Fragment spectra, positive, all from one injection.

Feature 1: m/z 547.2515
84.0445/60.0% <C4H6NO+> | 101.0710/55.0% <C4H9N2O+> | 130.0653/41.2% <C9H8N+> | 159.0920/91.5% <C10H11N2+> | 170.0604/57.7% <C11H8NO+> | 183.1132/36.5% <C9H15N2O2+> | 228.1348/100.0% <C10H18N3O3+> | 229.1189/75.1% | 246.1453/44.6% <C10H20N3O4+> | 285.0879/56.5%
-> Ion C25H35N6O8+, likely [M+H]+ of C25H34N6O8; structure open. Likely class: Polypeptides. (p = 0.97). Observed at 189 s.
Structure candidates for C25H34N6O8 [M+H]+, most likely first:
  CC(C)C(NC(=O)C(CCC(N)=O)NC(=O)C(CC(=O)O)NC(=O)C(N)Cc1c[nH]c2ccccc12)C(=O)O (in silico): 0.22
  something else: 0.78

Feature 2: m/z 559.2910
86.0965/100.0% <C5H12N+> | 104.0529/47.9% <C4H10NS+> | 183.1496/52.7% <C10H19N2O+> | 200.1033/83.3% <C8H14N3O3+> | 201.0870/59.5% <C8H13N2O4+> | 201.1062/42.1% <C9H17N2OS+> | 218.1140/53.9% <C8H16N3O4+> | 339.2032/34.9% <C16H27N4O4+> | 342.1849/92.2% <C16H28N3O3S+> | 559.2904/40.6% <C24H43N6O7S+ (precursor)>
-> Ion C24H43N6O7S+, likely [M+H]+ of C24H42N6O7S; structure open. Likely class: Polypeptides. (p = 1.00). Observed at 189 s.
Structure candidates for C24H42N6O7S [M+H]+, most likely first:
  CCC(C)C(NC(=O)C1CCCN1C(=O)C(N)CCSC)C(=O)NC(CCC(N)=O)C(=O)NC(C)C(=O)O: 0.29
  CSCCC(N)C(=O)N1CCCC1C(=O)NC(CC(C)C)C(=O)NC(CCC(N)=O)C(=O)NC(C)C(=O)O (in silico): 0.05
  something else: 0.66

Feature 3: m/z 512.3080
70.0651/37.4% <C4H8N+> | 126.1277/31.4% <C8H16N+> | 167.1181/27.2% <C9H15N2O+> | 169.1337/32.3% <C9H17N2O+> | 183.1494/85.4% <C10H19N2O+> | 211.1443/100.0% <C11H19N2O2+> | 302.1717/25.8% <C13H24N3O5+> | 399.2246/31.2% <C18H31N4O6+> | 407.2660/21.8% <C21H35N4O4+> | 512.3071/20.3% <C24H42N5O7+ (precursor)>
-> Ion C24H42N5O7+, likely [M+H]+ of C24H41N5O7; structure open. Likely class: Polypeptides. (p = 0.99). Observed at 190 s.

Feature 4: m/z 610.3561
115.0865/5.5% <C5H11N2O+> | 183.1493/13.6% <C10H19N2O+> | 186.0875/9.0% <C7H12N3O3+> | 187.0715/6.1% <C7H11N2O4+> | 204.0981/9.0% <C7H14N3O4+> | 211.1443/12.9% <C11H19N2O2+> | 226.1190/25.2% <C10H16N3O3+> | 284.1249/11.2% | 301.1514/100.0% <C12H21N4O5+> | 610.3569/10.7% <C28H48N7O8+ (precursor)>
-> Ion C28H48N7O8+, likely [M+H]+ of C28H47N7O8; structure open. (p = 0.95). Observed at 190 s.

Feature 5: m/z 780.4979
147.0763/8.6% <C5H11N2O3+> | 183.1494/9.4% <C10H19N2O+> | 197.1649/8.7% <C11H21N2O+> | 244.1295/100.0% | 323.2449/11.1% <C17H31N4O2+> | 341.2554/8.7% <C17H33N4O3+> | 440.2513/20.2% <C20H34N5O6+> | 509.3812/8.8% | 537.3762/22.9% | 780.4971/50.0% <C37H66N9O9+ (precursor)>
-> Ion C37H66N9O9+, likely [M+H]+ of C37H65N9O9; structure open. Likely class: Polypeptides. (p = 0.97). Observed at 190 s.
Structure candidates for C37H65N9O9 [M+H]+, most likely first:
  CC(C)CC(NC(=O)C(NC(=O)C(N)CCCCN)C(C)C)C(=O)N1CCCC1C(=O)NC(C(=O)N1CCCC1C(=O)NC(CCC(N)=O)C(=O)O)C(C)C: 0.48
  something else: 0.52

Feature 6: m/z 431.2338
70.0652/100.0% <C4H8N+> | 86.0965/86.8% <C5H12N+> | 104.0529/48.5% <C4H10NS+> | 181.0974/15.8% <C9H13N2O2+> | 183.1494/81.9% <C10H19N2O+> | 201.1057/32.3% <C9H17N2OS+> | 203.1392/19.7% <C9H19N2O3+> | 211.1443/29.1% <C11H19N2O2+> | 300.1921/37.6% <C14H26N3O4+> | 342.1845/23.3% <C16H28N3O3S+ (loss of C3H7NO2)>
-> Ion C19H35N4O5S+, likely [M+H]+ of C19H34N4O5S; structure open. (p = 0.99). Observed at 191 s.
Structure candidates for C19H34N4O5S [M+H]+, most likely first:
  CSCCC(N)C(=O)N1CCCC1C(=O)NC(CC(C)C)C(=O)NC(C)C(=O)O (in silico): 0.06
  CCC(C)C(NC(=O)C1CCCN1C(=O)C(N)CCSC)C(=O)NC(C)C(=O)O (in silico): 0.04
  something else: 0.90

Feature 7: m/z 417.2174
70.0652/100.0% <C4H8N+> | 86.0965/32.2% <C5H12N+> | 104.0530/26.5% <C4H10NS+> | 153.1025/15.9% <C8H13N2O+> | 183.1497/34.1% <C10H19N2O+> | 189.1238/12.9% <C8H17N2O3+> | 201.1060/26.1% <C9H17N2OS+> | 211.1447/13.1% <C11H19N2O2+> | 229.1012/10.3% | 286.1770/29.5% <C13H24N3O4+>
-> Ion C18H33N4O5S+, likely [M+H]+ of C18H32N4O5S; structure open. Likely class: Polypeptides. (p = 0.95). Observed at 191 s.
Structure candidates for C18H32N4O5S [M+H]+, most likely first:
  CSCCC(N)C(=O)N1CCCC1C(=O)NC(CC(C)C)C(=O)NCC(=O)O (in silico): 0.06
  CCC(C)C(NC(=O)C1CCCN1C(=O)C(N)CCSC)C(=O)NCC(=O)O (in silico): 0.04
  something else: 0.90

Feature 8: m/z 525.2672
70.0651/33.2% <C4H8N+> | 86.0964/5.8% <C5H12N+> | 115.0866/2.4% | 130.0500/5.2% <C5H8NO3+> | 147.0766/18.8% <C5H11N2O3+> | 226.1194/3.5% | 227.1031/8.2% | 244.1297/100.0% <C10H18N3O4+> | 314.1720/3.3% | 315.1750/4.1%
-> Ion C23H37N6O8+, likely [M+H]+ of C23H36N6O8; structure open. Likely class: Polypeptides. (p = 0.93). Observed at 192 s.
Structure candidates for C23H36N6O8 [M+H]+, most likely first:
  CC(C)CC(NC(=O)CNC(=O)C1CCC(=O)N1)C(=O)N1CCCC1C(=O)NC(CCC(N)=O)C(=O)O (in silico): 0.09
  CCC(C)C(NC(=O)CNC(=O)C1CCC(=O)N1)C(=O)N1CCCC1C(=O)NC(CCC(N)=O)C(=O)O (in silico): 0.04
  something else: 0.87

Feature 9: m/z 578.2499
86.0965/37.4% <C5H12N+> | 127.0866/100.0% <C6H11N2O+> | 132.1020/28.0% <C6H14NO2+> | 156.0769/10.5% <C6H10N3O2+> | 175.0901/76.0% <C7H15N2OS+> | 203.0851/24.6% | 227.0663/13.0% <C9H11N2O5+> | 245.0770/11.6% <C9H13N2O6+> | 247.1290/12.1% <C10H19N2O5+> | 332.1270/11.1% <C13H22N3O5S+>
-> Ion C23H40N5O10S+, likely [M+H]+ of C23H39N5O10S; structure open. Likely class: Carboxylic acids and derivatives. (p = 0.98). Observed at 194 s.
Structure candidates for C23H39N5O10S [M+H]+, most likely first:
  CCC(C)C(NC(=O)C(CC(=O)O)NC(=O)C(CCC(=O)O)NC(=O)C(CCSC)NC(=O)C(C)N)C(=O)O (in silico): 0.10
  something else: 0.90

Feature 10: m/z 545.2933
86.0964/94.6% <C5H12N+> | 130.0497/32.2% <C5H8NO3+> | 143.1178/80.2% <C7H15N2O+> | 147.0763/66.8% <C5H11N2O3+> | 171.1127/33.1% <C8H15N2O2+> | 201.1233/40.4% <C9H17N2O3+> | 244.1290/15.0% <C10H18N3O4+> | 260.1602/26.8% <C11H22N3O4+> | 286.1398/100.0% <C12H20N3O5+> | 371.2281/22.3%
-> Ion C23H41N6O9+, likely [M+H]+ of C23H40N6O9; structure open. (p = 0.98). Observed at 195 s.

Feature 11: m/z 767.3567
195.1128/26.4% <C10H15N2O2+> | 227.1028/36.6% <C10H15N2O4+> | 278.1143/18.4% | 296.1245/30.1% | 296.1614/32.4% | 324.1559/100.0% | 409.2455/18.9% | 437.2404/26.6% | 522.2195/53.0% | 569.2934/59.0%
-> Ion C33H51N8O13+, likely [M+H]+ of C33H50N8O13; structure open. Likely class: Polypeptides. (p = 0.93). Observed at 196 s.

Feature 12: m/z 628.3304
127.0866/6.3% <C6H11N2O+> | 155.0815/21.9% <C7H11N2O2+> | 186.1239/13.4% <C8H16N3O2+> | 187.0715/6.6% <C7H11N2O4+> | 197.1286/5.5% <C10H17N2O2+> | 243.1344/15.3% | 256.1295/6.1% | 284.1246/45.7% | 302.1352/5.6% | 415.2190/100.0% <C18H31N4O7+>
-> Ion C27H46N7O10+, likely [M+H]+ of C27H45N7O10; structure open. (p = 0.98). Observed at 197 s.
Structure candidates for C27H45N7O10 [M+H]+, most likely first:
  CCC(C)C(NC(=O)C(CCC(=O)O)NC(=O)CNC(=O)C1CCCN1C(=O)C(NC(=O)C(N)CC(N)=O)C(C)C)C(=O)O (in silico): 0.08
  CC(C)CC(NC(=O)C(CCC(=O)O)NC(=O)CNC(=O)C1CCCN1C(=O)C(NC(=O)C(N)CC(N)=O)C(C)C)C(=O)O (in silico): 0.03
  something else: 0.89

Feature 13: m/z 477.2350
70.0651/100.0% <C4H8N+> | 86.0964/16.4% <C5H12N+> | 110.0713/16.8% <C5H8N3+> | 120.0808/38.6% <C8H10N+> | 169.1336/96.5% <C9H17N2O+> | 197.1286/39.0% <C10H17N2O2+> | 221.1035/32.4% <C10H13N4O2+> | 249.0984/78.4% <C11H13N4O3+> | 281.1136/20.4% <C13H17N2O5+> | 362.1822/18.6% <C19H26N2O5+•>
-> Ion C23H33N4O7+, likely [M+H]+ of C23H32N4O7; structure open. Likely class: Polypeptides. (p = 0.99). Observed at 197 s.

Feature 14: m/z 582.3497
86.0963/12.7% <C5H12N+> | 129.1022/5.4% <C6H13N2O+> | 147.1127/7.6% <C6H15N2O2+> | 178.1227/7.6% <C11H16NO+> | 214.1440/24.7% <C11H20NO3+> | 226.1553/7.8% <C11H20N3O2+> | 242.1389/6.7% <C12H20NO4+> | 244.1658/38.7% <C11H22N3O3+> | 341.2185/100.0% <C16H29N4O4+> | 582.3497/20.1% <C28H48N5O8+ (precursor)>
-> Ion C28H48N5O8+, likely [M+H]+ of C28H47N5O8; structure open. Likely class: Polypeptides. (p = 0.96). Observed at 198 s.

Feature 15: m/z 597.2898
84.0443/17.9% <C4H6NO+> | 86.0963/5.8% <C5H12N+> | 101.0709/11.4% <C4H9N2O+> | 132.1018/4.2% <C6H14NO2+> | 181.0972/3.3% | 183.1491/10.8% <C10H19N2O+> | 209.0921/3.1% | 229.1546/100.0% <C11H21N2O3+> | 241.0819/9.1% <C10H13N2O5+> | 369.1402/11.8% <C15H21N4O7+>
-> Ion C26H41N6O10+, likely [M+H]+ of C26H40N6O10; structure open. (p = 0.96). Observed at 198 s.
Structure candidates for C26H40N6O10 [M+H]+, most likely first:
  CCC(C)C(NC(=O)C1CCCN1C(=O)C(CCC(N)=O)NC(=O)C(CCC(=O)O)NC(=O)C1CCC(=O)N1)C(=O)O (in silico): 0.11
  CC(C)CC(NC(=O)C1CCCN1C(=O)C(CCC(N)=O)NC(=O)C(CCC(=O)O)NC(=O)C1CCC(=O)N1)C(=O)O (in silico): 0.03
  something else: 0.86

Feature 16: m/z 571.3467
86.0960/49.9% <C5H12N+> | 129.1018/46.6% <C6H13N2O+> | 169.1332/43.0% <C9H17N2O+> | 183.1488/50.5% <C10H19N2O+> | 197.1281/41.4% <C10H17N2O2+> | 230.1134/48.8% <C9H16N3O4+> | 268.1658/45.6% <C13H22N3O3+> | 359.1924/100.0% <C15H27N4O6+> | 367.2339/51.4% | 571.3442/46.7% <C26H47N6O8+ (precursor)>
-> Composition C26H47N6O8+; not identified further. Likely class: Polypeptides. (p = 0.98). Observed at 199 s.

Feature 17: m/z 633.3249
84.0445/68.6% <C4H6NO+> | 86.0965/18.9% <C5H12N+> | 101.0710/66.4% <C4H9N2O+> | 120.0809/43.3% <C8H10N+> | 148.0606/13.4% <C5H10NO4+> | 233.1653/53.5% <C14H21N2O+> | 245.1136/100.0% | 261.1600/22.6% <C15H21N2O2+> | 355.1612/20.0% <C15H23N4O6+> | 389.2188/35.2% <C20H29N4O4+>
-> Ion C30H45N6O9+, likely [M+H]+ of C30H44N6O9; structure open. Likely class: Polypeptides. (p = 0.97). Observed at 199 s.
Structure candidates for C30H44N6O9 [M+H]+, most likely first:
  CC(C)CC(NC(=O)C(N)Cc1ccccc1)C(=O)NC(CCC(N)=O)C(=O)N1CCCC1C(=O)NC(CCC(=O)O)C(=O)O (in silico): 0.19
  something else: 0.81

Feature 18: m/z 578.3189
86.0965/6.0% <C5H12N+> | 136.0758/16.6% <C8H10NO+> | 183.1493/87.5% <C10H19N2O+> | 201.1236/2.7% | 211.1442/51.6% <C11H19N2O2+> | 219.1341/10.1% <C9H19N2O4+> | 235.1444/16.4% <C13H19N2O2+> | 263.1390/5.2% <C14H19N2O3+> | 298.1764/11.0% <C14H24N3O4+> | 316.1866/100.0% <C14H26N3O5+>
-> Ion C28H44N5O8+, likely [M+H]+ of C28H43N5O8; structure open. (p = 0.99). Observed at 201 s.

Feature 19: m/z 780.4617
169.1336/14.2% <C9H17N2O+> | 197.1286/6.6% <C10H17N2O2+> | 213.1600/6.9% <C11H21N2O2+> | 226.1189/44.9% <C10H16N3O3+> | 257.1247/7.6% | 258.1087/7.0% | 310.2131/7.6% <C16H28N3O3+> | 355.1615/9.4% | 372.1883/100.0% | 568.3091/24.8% <C25H42N7O8+>
-> Ion C36H62N9O10+, likely [M+H]+ of C36H61N9O10; structure open. Likely class: Polypeptides. (p = 0.92). Observed at 201 s.

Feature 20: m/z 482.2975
70.0650/94.7% <C4H8N+> | 126.1276/31.5% <C8H16N+> | 159.1127/18.7% <C7H15N2O2+> | 167.1179/31.4% <C9H15N2O+> | 169.1334/27.5% <C9H17N2O+> | 183.1491/100.0% <C10H19N2O+> | 211.1440/87.5% <C11H19N2O2+> | 272.1607/34.7% <C12H22N3O4+> | 369.2130/36.8% <C17H29N4O5+> | 482.2968/18.9% <C23H40N5O6+ (precursor)>
-> Ion C23H40N5O6+, likely [M+H]+ of C23H39N5O6; structure open. Likely class: Polypeptides. (p = 0.99). Observed at 202 s.

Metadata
Organism: Escherichia coli
Mass spectrometer: Orbitrap ID-X
Study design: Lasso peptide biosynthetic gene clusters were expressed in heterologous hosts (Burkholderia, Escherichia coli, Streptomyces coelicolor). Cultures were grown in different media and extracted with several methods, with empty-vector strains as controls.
Extract: XAD resin
Method: Orbitrap ID-X LC-MS/MS
Medium: LB
Project: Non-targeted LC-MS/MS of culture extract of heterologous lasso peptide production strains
